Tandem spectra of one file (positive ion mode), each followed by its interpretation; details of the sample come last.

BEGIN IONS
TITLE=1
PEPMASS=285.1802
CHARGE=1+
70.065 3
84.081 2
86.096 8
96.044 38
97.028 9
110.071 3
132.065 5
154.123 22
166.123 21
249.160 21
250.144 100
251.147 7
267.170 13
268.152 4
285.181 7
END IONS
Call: Likely formula C14H24N2O4 ([M+H]+, ion C14H25N2O4+). Observed at 2.6 min.
Peak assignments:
  285.181 precursor
  267.170 C14H23N2O3+ loss of H2O
  250.144 C14H20NO3+ loss of H2O + NH3
  249.160 C14H21N2O2+ loss of 2 H2O
  166.123 C10H16NO+
  154.123 C9H16NO+
  132.065 C5H10NO3+
  97.028 C5H5O2+
  96.044 C5H6NO+
  86.096 C5H12N+

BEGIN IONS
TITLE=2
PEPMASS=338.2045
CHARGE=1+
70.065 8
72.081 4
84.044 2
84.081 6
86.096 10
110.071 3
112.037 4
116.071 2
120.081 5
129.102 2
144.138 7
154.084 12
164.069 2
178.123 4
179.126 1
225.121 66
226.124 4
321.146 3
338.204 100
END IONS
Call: Likely formula C15H29N3O4 ([M+Na]+, ion C15H29N3NaO4+). Observed at 2.6 min.
Peak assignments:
  338.204 precursor
  225.121 C9H18N2NaO3+
  178.123 C11H16NO+
  154.084 C6H13NNaO2+
  144.138 C8H18NO+
  120.081 C8H10N+
  112.037 C3H7NNaO2+
  110.071 C5H8N3+
  86.096 C5H12N+
  84.081 C5H10N+
  72.081 C4H10N+
  70.065 C4H8N+

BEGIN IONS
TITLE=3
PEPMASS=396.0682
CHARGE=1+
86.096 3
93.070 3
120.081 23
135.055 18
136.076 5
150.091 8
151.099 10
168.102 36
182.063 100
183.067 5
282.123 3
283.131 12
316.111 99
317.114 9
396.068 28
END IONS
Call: Likely formula C16H17N3O5S2 ([M+H]+, ion C16H18N3O5S2+). Observed at 2.7 min.
Possible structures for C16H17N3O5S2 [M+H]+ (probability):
  COc1c(C)cnc(CSc2nc3ccc(OS(=O)(=O)O)cc3[nH]2)c1C (in silico) (0.22)
  not listed (0.78)
Peak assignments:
  396.068 precursor
  316.111 C16H18N3O2S+ loss of SO3
  283.131 C16H17N3O2+•
  182.063 C9H12NOS+
  168.102 C9H14NO2+
  151.099 C9H13NO+•
  150.091 C9H12NO+
  136.076 C8H10NO+
  135.055 C7H7N2O+
  120.081 C8H10N+

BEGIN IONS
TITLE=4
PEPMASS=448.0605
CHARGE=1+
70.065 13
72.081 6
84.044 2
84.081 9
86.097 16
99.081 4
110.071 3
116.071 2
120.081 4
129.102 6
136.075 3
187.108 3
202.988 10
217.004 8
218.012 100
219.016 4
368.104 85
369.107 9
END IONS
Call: Likely formula C17H19N3O6S2 ([M+Na]+, ion C17H19N3NaO6S2+). Observed at 2.7 min.
Peak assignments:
  368.104 C17H19N3NaO3S+ loss of SO3
  218.012 C7H8NO5S+
  217.004 C8H6N2NaO2S+
  202.988 C7H4N2NaO2S+
  129.102 C6H13N2O+
  99.081 C6H11O+
  86.097 C5H12N+
  84.081 C5H10N+
  72.081 C4H10N+
  70.065 C4H8N+

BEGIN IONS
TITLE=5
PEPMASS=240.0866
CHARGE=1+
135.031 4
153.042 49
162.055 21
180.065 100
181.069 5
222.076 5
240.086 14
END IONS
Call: Likely formula C11H13NO5 ([M+H]+, ion C11H14NO5+). Class: Carboxylic acids and derivatives. Observed at 2.6 min.
Possible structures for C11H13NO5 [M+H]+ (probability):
  COC(=O)C(C)Nc1cc(C(=O)O)ccc1O (in silico) (0.20)
  not listed (0.80)
Peak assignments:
  240.086 precursor
  222.076 C11H12NO4+ loss of H2O
  180.065 C9H10NO3+ loss of C2H4O2
  162.055 C9H8NO2+ loss of C2H6O3
  153.042 C7H7NO3+•

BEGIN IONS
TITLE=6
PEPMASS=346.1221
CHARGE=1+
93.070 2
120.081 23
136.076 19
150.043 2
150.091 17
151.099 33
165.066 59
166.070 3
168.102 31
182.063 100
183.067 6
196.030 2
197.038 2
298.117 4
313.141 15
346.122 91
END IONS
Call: Likely formula C17H19N3O3S ([M+H]+, ion C17H20N3O3S+). Class: Benzimidazoles. Observed at 2.8 min.
Possible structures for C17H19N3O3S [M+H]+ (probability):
  COc1cc2[nH]c(SCc3ncc(C)c(OC)c3C)nc2cc1O (in silico) (0.08)
  COc1ccc2c(c1)N=C(SCc1ncc(C)c(OC)c1C)[NH+]2[O-] (0.06)
  COc1ccc2nc(SCc3ncc(C)c(OC)c3C)[nH]c2c1O (in silico) (0.03)
  not listed (0.83)
Peak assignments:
  346.122 precursor
  313.141 C17H19N3O3+•
  182.063 C9H12NOS+
  168.102 C9H14NO2+
  165.066 C8H9N2O2+
  151.099 C9H13NO+•
  150.091 C9H12NO+
  136.076 C8H10NO+
  120.081 C8H10N+

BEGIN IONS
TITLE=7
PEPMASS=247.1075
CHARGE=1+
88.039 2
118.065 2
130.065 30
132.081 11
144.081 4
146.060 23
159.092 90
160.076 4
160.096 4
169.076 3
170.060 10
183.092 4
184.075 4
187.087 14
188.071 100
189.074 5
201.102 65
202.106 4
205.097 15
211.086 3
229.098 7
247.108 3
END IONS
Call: N-Acetyltryptophan, C13H14N2O3, [M+H]+, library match (level 2). SMILES c1cccc2c(CC(NC(C)=O)C(=O)O)c[nH]c12. Compound class: Carboxylic acids and derivatives. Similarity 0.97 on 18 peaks. Observed at 2.9 min.
Peak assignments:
  247.108 precursor
  229.098 C13H13N2O2+ loss of H2O
  211.086 C13H11N2O+ loss of 2 H2O
  205.097 C11H13N2O2+ loss of C2H2O
  201.102 C12H13N2O+ loss of CH2O2
  188.071 C11H10NO2+ loss of C2H5NO
  187.087 C11H11N2O+ loss of C2H4O2
  184.075 C12H10NO+ loss of CH5NO2
  183.092 C12H11N2+ loss of CH2O2 + H2O
  170.060 C11H8NO+ loss of C2H7NO2
  169.076 C11H9N2+ loss of C2H6O3
  160.076 C10H10NO+ loss of C3H5NO2
  159.092 C10H11N2+ tryptophan immonium
  146.060 C9H8NO+
  144.081 C10H10N+
  132.081 C9H10N+
  130.065 C9H8N+ indolylmethyl (quinolinium)
  118.065 C8H8N+
  88.039 C3H6NO2+

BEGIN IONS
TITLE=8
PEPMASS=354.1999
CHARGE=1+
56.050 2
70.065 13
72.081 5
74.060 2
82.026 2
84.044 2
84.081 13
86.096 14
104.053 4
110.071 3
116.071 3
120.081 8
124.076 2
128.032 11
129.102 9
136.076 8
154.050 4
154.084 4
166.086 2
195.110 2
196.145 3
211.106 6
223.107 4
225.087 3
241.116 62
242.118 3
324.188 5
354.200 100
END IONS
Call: Likely formula C15H29N3O5 ([M+Na]+, ion C15H29N3NaO5+). Observed at 2.6 min.
Peak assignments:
  354.200 precursor
  324.188 C14H27N3NaO4+ loss of CH2O
  241.116 C9H18N2NaO4+
  211.106 C8H16N2NaO3+
  196.145 C10H18N3O+
  154.084 C6H13NNaO2+
  154.050 C7H8NO3+
  136.076 C8H10NO+
  129.102 C6H13N2O+
  128.032 C3H7NNaO3+
  120.081 C8H10N+
  116.071 C5H10NO2+
  110.071 C5H8N3+
  86.096 C5H12N+
  84.081 C5H10N+
  72.081 C4H10N+
  70.065 C4H8N+

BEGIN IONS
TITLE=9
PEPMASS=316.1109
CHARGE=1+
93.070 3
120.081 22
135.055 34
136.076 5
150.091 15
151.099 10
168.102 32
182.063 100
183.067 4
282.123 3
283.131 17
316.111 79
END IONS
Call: The ion is C16H18N3O2S+. Observed at 2.8 min.
Peak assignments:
  316.111 precursor
  283.131 C16H17N3O2+•
  182.063 C9H12NOS+
  168.102 C9H14NO2+
  151.099 C9H13NO+•
  150.091 C9H12NO+
  136.076 C8H10NO+
  135.055 C7H7N2O+
  120.081 C8H10N+

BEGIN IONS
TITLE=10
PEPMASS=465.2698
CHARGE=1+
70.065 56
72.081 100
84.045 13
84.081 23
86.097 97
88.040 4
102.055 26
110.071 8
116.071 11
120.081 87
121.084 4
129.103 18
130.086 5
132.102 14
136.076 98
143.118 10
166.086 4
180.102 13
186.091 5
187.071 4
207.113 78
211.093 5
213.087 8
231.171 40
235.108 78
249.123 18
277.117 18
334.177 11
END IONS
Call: Likely formula C23H36N4O6 ([M+H]+, ion C23H37N4O6+). Observed at 2.9 min.
Peak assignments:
  334.177 C17H24N3O4+
  249.123 C13H17N2O3+
  235.108 C12H15N2O3+
  231.171 C11H23N2O3+
  213.087 C9H13N2O4+
  211.093 C6H15N2O6+
  207.113 C11H15N2O2+
  187.071 C7H11N2O4+
  186.091 C12H12NO+
  180.102 C10H14NO2+
  143.118 C7H15N2O+
  136.076 C8H10NO+
  132.102 C6H14NO2+
  130.086 C6H12NO2+
  129.103 C6H13N2O+
  120.081 C8H10N+
  116.071 C5H10NO2+
  110.071 C5H8N3+
  102.055 C4H8NO2+
  88.040 C3H6NO2+
  86.097 C5H12N+
  84.081 C5H10N+
  84.045 C4H6NO+
  72.081 C4H10N+
  70.065 C4H8N+

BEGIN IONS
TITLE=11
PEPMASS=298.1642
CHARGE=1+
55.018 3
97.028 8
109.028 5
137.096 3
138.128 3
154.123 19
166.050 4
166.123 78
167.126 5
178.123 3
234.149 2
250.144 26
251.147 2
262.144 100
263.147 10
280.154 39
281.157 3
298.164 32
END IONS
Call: The ion is C15H24NO5+. Observed at 2.8 min.
Peak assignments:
  298.164 precursor
  280.154 C15H22NO4+ loss of H2O
  262.144 C15H20NO3+ loss of 2 H2O
  250.144 C14H20NO3+ loss of CH4O2
  166.123 C10H16NO+
  166.050 C8H8NO3+
  154.123 C9H16NO+
  109.028 C6H5O2+
  97.028 C5H5O2+

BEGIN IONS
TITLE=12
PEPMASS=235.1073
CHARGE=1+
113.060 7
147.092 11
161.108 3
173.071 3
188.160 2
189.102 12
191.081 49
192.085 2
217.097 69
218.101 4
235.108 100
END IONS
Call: The ion is C12H15N2O3+. Observed at 2.8 min.
Peak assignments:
  235.108 precursor
  217.097 C12H13N2O2+ loss of H2O
  191.081 C10H11N2O2+ loss of C2H4O
  189.102 C11H13N2O+ loss of CH2O2
  173.071 C10H9N2O+ loss of C2H6O2
  161.108 C10H13N2+ loss of C2H2O3
  147.092 C9H11N2+ loss of C3H4O3
  113.060 C6H9O2+

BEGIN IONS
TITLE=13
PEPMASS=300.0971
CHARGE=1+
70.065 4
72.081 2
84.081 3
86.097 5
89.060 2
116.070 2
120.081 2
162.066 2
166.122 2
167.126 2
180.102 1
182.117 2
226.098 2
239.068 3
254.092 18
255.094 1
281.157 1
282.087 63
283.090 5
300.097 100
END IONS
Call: Tentative composition C15H14N3O4+. Observed at 2.9 min.
Peak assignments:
  300.097 precursor
  282.087 C15H12N3O3+ loss of H2O
  254.092 C14H12N3O2+ loss of CH2O2
  70.065 C4H8N+

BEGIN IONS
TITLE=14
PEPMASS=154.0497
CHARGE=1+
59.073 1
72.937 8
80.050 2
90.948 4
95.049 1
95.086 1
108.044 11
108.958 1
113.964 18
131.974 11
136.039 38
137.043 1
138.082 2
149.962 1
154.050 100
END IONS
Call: Likely formula C7H7NO3 ([M+H]+, ion C7H8NO3+). Observed at 2.8 min.
Possible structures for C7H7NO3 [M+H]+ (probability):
  5-Aminosalicylic acid, Nc1ccc(O)c(C(=O)O)c1 (0.21)
  Iso-maleimycin, O=C1NC(=O)C2=C1CC(O)C2 (0.06)
  2-Amino-5-hydroxybenzoic acid, Nc1ccc(O)cc1C(=O)O (0.06)
  3-Hydroxyanthranilic acid, Nc1c(O)cccc1C(=O)O (0.06)
  not listed (0.61)
Peak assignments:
  154.050 precursor
  136.039 C7H6NO2+ loss of H2O
  108.044 C6H6NO+ loss of CH2O2
  80.050 C5H6N+ loss of C2H2O3

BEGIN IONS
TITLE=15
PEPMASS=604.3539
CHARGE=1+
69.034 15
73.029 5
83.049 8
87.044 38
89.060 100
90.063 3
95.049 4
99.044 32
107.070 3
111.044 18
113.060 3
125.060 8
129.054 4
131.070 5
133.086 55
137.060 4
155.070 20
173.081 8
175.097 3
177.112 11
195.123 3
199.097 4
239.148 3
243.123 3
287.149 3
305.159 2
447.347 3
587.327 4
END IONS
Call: Likely formula C26H50O14 ([M+NH4]+, ion C26H54NO14+). Observed at 2.9 min.
Peak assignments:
  587.327 C26H51O14+ loss of NH3
  177.112 C8H17O4+
  173.081 C8H13O4+
  155.070 C8H11O3+
  133.086 C6H13O3+
  131.070 C6H11O3+
  129.054 C6H9O3+
  125.060 C7H9O2+
  111.044 C6H7O2+
  99.044 C5H7O2+
  89.060 C4H9O2+
  87.044 C4H7O2+
  83.049 C5H7O+
  73.029 C3H5O2+
  69.034 C4H5O+

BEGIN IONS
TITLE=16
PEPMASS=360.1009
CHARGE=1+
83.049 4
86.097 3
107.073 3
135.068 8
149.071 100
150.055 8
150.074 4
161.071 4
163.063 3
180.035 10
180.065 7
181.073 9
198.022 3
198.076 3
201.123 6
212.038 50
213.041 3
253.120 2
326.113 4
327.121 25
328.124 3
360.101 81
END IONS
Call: C17H17N3O4S, seen as [M+H]+. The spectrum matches Omeprazole sulfide 5-carboxylic acid, COc1ccc2[nH]c(SCc3ncc(C(=O)O)c(OC)c3C)nc2c1 (MSI level 2). No standard was run, so an isomer is possible. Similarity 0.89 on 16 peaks. Observed at 2.8 min.
Peak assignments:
  360.101 precursor
  327.121 C17H17N3O4+•
  326.113 C17H16N3O4+ loss of H2S
  212.038 C9H10NO3S+
  180.065 C9H10NO3+
  161.071 C9H9N2O+
  150.055 C8H8NO2+
  149.071 C8H9N2O+

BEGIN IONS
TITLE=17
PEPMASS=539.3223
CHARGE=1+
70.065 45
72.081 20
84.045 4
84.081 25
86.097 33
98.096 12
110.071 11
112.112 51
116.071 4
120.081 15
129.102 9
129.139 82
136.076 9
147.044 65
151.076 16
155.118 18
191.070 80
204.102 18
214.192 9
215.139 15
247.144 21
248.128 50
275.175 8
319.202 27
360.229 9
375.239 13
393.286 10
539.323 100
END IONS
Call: Likely formula C30H42N4O5 ([M+H]+, ion C30H43N4O5+). Observed at 2.7 min.
Peak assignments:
  539.323 precursor
  393.286 C21H37N4O3+
  375.239 C20H31N4O3+
  360.229 C20H30N3O3+
  319.202 C18H27N2O3+
  275.175 C16H23N2O2+
  248.128 C14H18NO3+
  247.144 C14H19N2O2+
  215.139 C10H19N2O3+
  214.192 C11H24N3O+
  204.102 C12H14NO2+
  191.070 C11H11O3+
  155.118 C8H15N2O+
  151.076 C9H11O2+
  147.044 C9H7O2+
  136.076 C8H10NO+
  129.139 C7H17N2+
  129.102 C6H13N2O+
  120.081 C8H10N+
  116.071 C5H10NO2+
  112.112 C7H14N+
  110.071 C5H8N3+
  98.096 C6H12N+
  86.097 C5H12N+
  84.081 C5H10N+
  84.045 C4H6NO+
  72.081 C4H10N+
  70.065 C4H8N+

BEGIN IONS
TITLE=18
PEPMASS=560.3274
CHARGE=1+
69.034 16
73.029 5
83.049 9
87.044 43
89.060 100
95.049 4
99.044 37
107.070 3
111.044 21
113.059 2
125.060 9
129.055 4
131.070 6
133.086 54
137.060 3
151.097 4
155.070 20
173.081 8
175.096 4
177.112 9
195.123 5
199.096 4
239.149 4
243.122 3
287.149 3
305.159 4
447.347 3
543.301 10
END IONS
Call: Likely formula C24H46O13 ([M+NH4]+, ion C24H50NO13+). Observed at 2.8 min.
Peak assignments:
  543.301 C24H47O13+ loss of NH3
  195.123 C8H19O5+
  177.112 C8H17O4+
  173.081 C8H13O4+
  155.070 C8H11O3+
  133.086 C6H13O3+
  131.070 C6H11O3+
  129.055 C6H9O3+
  125.060 C7H9O2+
  111.044 C6H7O2+
  99.044 C5H7O2+
  89.060 C4H9O2+
  87.044 C4H7O2+
  83.049 C5H7O+
  73.029 C3H5O2+
  69.034 C4H5O+

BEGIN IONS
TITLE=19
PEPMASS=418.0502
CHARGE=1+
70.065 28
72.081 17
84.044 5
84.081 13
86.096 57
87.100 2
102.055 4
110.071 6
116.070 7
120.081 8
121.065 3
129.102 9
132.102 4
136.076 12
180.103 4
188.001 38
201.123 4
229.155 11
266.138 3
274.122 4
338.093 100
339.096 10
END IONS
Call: Likely formula C16H17N3O5S2 ([M+Na]+, ion C16H17N3NaO5S2+). Another ion of the same compound would help confirm this. Observed at 2.7 min.
Peak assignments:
  338.093 C16H17N3NaO2S+ loss of SO3
  188.001 C6H6NO4S+
  136.076 C8H10NO+
  129.102 C6H13N2O+
  120.081 C8H10N+
  116.070 C5H10NO2+
  110.071 C5H8N3+
  86.096 C5H12N+
  84.081 C5H10N+
  84.044 C4H6NO+
  72.081 C4H10N+
  70.065 C4H8N+

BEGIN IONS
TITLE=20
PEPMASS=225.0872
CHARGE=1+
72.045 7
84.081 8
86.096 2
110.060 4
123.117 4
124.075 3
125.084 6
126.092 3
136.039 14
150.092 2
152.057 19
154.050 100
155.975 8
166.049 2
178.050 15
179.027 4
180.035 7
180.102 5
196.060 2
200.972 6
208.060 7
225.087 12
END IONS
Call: The ion is C10H13N2O4+. Observed at 2.6 min.
Peak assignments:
  225.087 precursor
  208.060 C10H10NO4+ loss of NH3
  178.050 C9H8NO3+ loss of CH5NO
  154.050 C7H8NO3+ loss of C3H5NO
  136.039 C7H6NO2+ loss of C3H7NO2
  110.060 C6H8NO+
  84.081 C5H10N+
  72.045 C3H6NO+

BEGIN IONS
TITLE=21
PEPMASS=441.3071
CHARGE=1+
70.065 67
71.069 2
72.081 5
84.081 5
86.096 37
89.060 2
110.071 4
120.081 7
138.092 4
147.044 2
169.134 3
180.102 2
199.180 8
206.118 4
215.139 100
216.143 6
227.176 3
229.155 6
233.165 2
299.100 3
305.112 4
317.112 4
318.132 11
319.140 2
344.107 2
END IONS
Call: Likely formula C22H40N4O5 ([M+H]+, ion C22H41N4O5+). Class: Polypeptides. Observed at 2.9 min.
Possible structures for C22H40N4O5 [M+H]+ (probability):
  CCC(C)C(NC(=O)C(N)CC(C)C)C(=O)N1CCCC1C(=O)NC(C(=O)O)C(C)C (in silico) (0.04)
  CC(C)CC(N)C(=O)NC(CC(C)C)C(=O)N1CCCC1C(=O)NC(C(=O)O)C(C)C (in silico) (0.03)
  CCC(C)C(N)C(=O)NC(C(=O)N1CCCC1C(=O)NC(C(=O)O)C(C)C)C(C)CC (in silico) (0.03)
  not listed (0.90)
Peak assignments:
  229.155 C11H21N2O3+
  215.139 C10H19N2O3+
  199.180 C11H23N2O+
  120.081 C8H10N+
  110.071 C5H8N3+
  86.096 C5H12N+
  84.081 C5H10N+
  72.081 C4H10N+
  70.065 C4H8N+

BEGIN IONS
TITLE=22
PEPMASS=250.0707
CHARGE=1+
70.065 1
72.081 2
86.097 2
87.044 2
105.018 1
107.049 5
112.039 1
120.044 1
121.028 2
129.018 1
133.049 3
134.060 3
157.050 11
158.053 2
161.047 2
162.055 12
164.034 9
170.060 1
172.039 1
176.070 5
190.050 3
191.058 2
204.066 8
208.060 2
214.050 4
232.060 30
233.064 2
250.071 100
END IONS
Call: Likely formula C12H11NO5 ([M+H]+, ion C12H12NO5+). Observed at 2.7 min.
Peak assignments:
  250.071 precursor
  232.060 C12H10NO4+ loss of H2O
  214.050 C12H8NO3+ loss of 2 H2O
  208.060 C10H10NO4+ loss of C2H2O
  204.066 C11H10NO3+ loss of CH2O2
  190.050 C10H8NO3+ loss of C2H4O2
  176.070 C10H10NO2+ loss of C2H2O3
  172.039 C10H6NO2+ loss of C2H6O3
  170.060 C11H8NO+ loss of CH4O4
  164.034 C8H6NO3+ loss of C4H6O2
  162.055 C9H8NO2+ loss of C3H4O3
  157.050 C7H9O4+ loss of C5H3NO
  134.060 C8H8NO+
  129.018 C5H5O4+
  121.028 C7H5O2+
  120.044 C7H6NO+
  112.039 C5H6NO2+
  107.049 C7H7O+
  105.018 C3H5O4+
  87.044 C4H7O2+
  70.065 C4H8N+

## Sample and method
Source: Homo sapiens
MS platform: Q Exactive
Preparation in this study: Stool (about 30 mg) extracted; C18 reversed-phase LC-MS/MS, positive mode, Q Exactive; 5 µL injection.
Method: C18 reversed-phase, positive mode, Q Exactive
Clinical group: inflammatory bowel disease
Material: feces
Title: SEED - Hyperbaric
MassIVE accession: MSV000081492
